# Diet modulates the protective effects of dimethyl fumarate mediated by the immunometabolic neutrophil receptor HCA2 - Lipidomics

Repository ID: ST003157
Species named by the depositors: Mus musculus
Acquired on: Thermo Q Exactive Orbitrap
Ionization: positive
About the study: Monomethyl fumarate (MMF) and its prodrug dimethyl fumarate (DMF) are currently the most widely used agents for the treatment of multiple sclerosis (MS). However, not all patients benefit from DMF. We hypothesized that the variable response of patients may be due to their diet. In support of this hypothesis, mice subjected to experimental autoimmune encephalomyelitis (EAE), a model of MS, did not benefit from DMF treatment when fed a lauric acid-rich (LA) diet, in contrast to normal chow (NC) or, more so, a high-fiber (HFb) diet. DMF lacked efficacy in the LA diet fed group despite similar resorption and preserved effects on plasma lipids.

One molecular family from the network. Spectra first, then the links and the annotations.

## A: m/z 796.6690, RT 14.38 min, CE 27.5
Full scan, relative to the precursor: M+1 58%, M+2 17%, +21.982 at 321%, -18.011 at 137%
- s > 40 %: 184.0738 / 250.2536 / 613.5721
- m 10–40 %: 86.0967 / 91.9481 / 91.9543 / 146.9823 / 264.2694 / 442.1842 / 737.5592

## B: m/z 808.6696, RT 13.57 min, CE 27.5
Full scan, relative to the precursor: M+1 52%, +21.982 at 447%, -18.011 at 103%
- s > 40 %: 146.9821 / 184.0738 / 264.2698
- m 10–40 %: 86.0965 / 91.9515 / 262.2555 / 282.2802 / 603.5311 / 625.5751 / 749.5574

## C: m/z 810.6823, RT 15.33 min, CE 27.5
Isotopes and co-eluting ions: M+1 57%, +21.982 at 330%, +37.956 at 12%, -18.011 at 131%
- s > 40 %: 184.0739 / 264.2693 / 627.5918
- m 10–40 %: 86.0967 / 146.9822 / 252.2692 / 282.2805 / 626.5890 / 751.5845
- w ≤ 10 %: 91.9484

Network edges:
B to C: +2.0126, +H2
A to B: +12.0006, +C

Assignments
C: Fragments are those of a hexosylceramide. Mass fits HexCer 18:1;O2/24:1, C48H91NO8, as [M+H]+.
B: Lipid: HexCer 18:1;O2/24:2 (C48H89NO8, [M+H]+). Double-bond positions are not determined.
A: Assigned ions: 264.2694 C18H34N+, 250.2536 C17H32N+. Level 3: HexCer 41:2;O2 | C47H89NO8 | [M+H]+.
